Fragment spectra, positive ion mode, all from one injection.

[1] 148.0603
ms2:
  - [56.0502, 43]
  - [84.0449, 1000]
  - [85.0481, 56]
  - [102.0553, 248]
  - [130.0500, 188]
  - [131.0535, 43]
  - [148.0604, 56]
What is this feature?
C5H9NO4, seen as [M+H]+. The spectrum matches glutamic acid, NC(CCC(=O)O)C(=O)O (MSI level 2). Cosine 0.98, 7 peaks. tR 0.7 min.
Assigned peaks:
56.0502 C3H6N+
84.0449 C4H6NO+
102.0553 C4H8NO2+
130.0500 C5H8NO3+
148.0604 precursor

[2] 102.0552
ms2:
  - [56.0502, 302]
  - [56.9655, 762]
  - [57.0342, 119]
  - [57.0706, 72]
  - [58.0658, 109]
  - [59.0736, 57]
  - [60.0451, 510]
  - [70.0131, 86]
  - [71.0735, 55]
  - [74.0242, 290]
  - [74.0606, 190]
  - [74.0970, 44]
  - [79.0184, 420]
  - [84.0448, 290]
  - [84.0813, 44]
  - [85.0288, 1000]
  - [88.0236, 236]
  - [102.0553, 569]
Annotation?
Composition C4H8NO2+; not identified further. May be an in-source fragment. tR 0.7 min.
Assigned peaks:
56.0502 C3H6N+
57.0342 C3H5O+
58.0658 C3H8N+
60.0451 C2H6NO+
74.0242 C2H4NO2+
74.0606 C3H8NO+
84.0448 C4H6NO+
85.0288 C4H5O2+
102.0553 precursor

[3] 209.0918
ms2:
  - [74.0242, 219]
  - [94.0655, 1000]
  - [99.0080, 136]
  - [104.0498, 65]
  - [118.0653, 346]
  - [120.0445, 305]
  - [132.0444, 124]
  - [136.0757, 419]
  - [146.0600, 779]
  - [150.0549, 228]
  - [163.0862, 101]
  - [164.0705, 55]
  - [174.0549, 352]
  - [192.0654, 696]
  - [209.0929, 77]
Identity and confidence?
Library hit: Kynurenine; C10H12N2O3; [M+H]+; Nc1ccccc1C(=O)CC(N)C(=O)O. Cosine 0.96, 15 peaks. tR 0.7 min.
Assigned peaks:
74.0242 C2H4NO2+
94.0655 C6H8N+
99.0080 C4H3O3+
104.0498 C7H6N+
118.0653 C8H8N+
120.0445 C7H6NO+
132.0444 C8H6NO+
136.0757 C8H10NO+
146.0600 C9H8NO+
150.0549 C8H8NO2+
163.0862 C9H11N2O+
164.0705 C9H10NO2+
174.0549 C10H8NO2+
192.0654 C10H10NO3+
209.0929 precursor

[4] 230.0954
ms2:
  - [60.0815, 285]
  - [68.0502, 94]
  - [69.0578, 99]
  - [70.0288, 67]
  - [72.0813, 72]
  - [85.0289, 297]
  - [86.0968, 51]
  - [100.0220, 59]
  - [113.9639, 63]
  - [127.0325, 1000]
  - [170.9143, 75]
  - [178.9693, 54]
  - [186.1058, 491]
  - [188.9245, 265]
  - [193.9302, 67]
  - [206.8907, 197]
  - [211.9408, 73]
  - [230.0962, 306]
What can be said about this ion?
[M+H]+ of C9H15N3O2S. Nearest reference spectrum Ergothioneine, C[N+](C)(C)C(Cc1c[nH]c(=S)[nH]1)C(=O)[O-]; the fit is partial, so an isomer is as likely. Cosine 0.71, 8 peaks. tR 0.7 min.
Assigned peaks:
60.0815 C3H10N+
68.0502 C4H6N+
100.0220 C4H6NS+
127.0325 C5H7N2S+
186.1058 C8H16N3S+
230.0962 precursor

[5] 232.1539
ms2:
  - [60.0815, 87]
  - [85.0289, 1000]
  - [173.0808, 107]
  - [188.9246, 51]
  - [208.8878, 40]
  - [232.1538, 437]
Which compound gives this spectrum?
Lipid: CAR 4:0 (C11H21NO4, [M+H]+). tR 0.7 min.
Assigned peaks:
60.0815 C3H10N+
85.0289 C4H5O2+
173.0808 C8H13O4+
232.1538 precursor

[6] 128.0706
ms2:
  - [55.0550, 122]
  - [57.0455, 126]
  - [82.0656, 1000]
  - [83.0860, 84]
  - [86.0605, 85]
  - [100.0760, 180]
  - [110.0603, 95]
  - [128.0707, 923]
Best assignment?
Composition C6H10NO2+; not identified further. tR 0.7 min.
Assigned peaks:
55.0550 C4H7+
82.0656 C5H8N+
86.0605 C4H8NO+
100.0760 C5H10NO+
110.0603 C6H8NO+
128.0707 precursor

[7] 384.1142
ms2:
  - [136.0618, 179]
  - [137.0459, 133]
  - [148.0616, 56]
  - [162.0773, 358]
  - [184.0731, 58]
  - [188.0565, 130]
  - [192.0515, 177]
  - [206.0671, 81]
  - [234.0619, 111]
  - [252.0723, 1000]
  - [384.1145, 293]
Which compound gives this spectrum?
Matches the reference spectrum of S-N6-succinyladenosine. Formula C14H17N5O8, ion [M+H]+, structure O=C(O)CC(Nc1ncnc2c1ncn2C1OC(CO)C(O)C1O)C(=O)O. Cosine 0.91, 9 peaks. tR 0.8 min.

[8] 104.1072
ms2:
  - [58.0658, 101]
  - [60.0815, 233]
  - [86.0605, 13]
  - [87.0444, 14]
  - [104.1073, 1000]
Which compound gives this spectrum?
[M]+ of C5H14NO: Choline, C[N+](C)(C)CCO. Class: Organonitrogen compounds. tR 0.8 min.
Possible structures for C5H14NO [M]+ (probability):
0.93 Choline, C[N+](C)(C)CCO
0.07 other
Assigned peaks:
58.0658 C3H8N+ dimethyliminium
60.0815 C3H10N+ protonated trimethylamine
104.1073 precursor

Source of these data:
Sample origin: Golden Syrian hamster
Instrument: Q Exactive Plus
Material: liver
Treatment: no antibiotics
Health: infected with Leishmania donovani
Method: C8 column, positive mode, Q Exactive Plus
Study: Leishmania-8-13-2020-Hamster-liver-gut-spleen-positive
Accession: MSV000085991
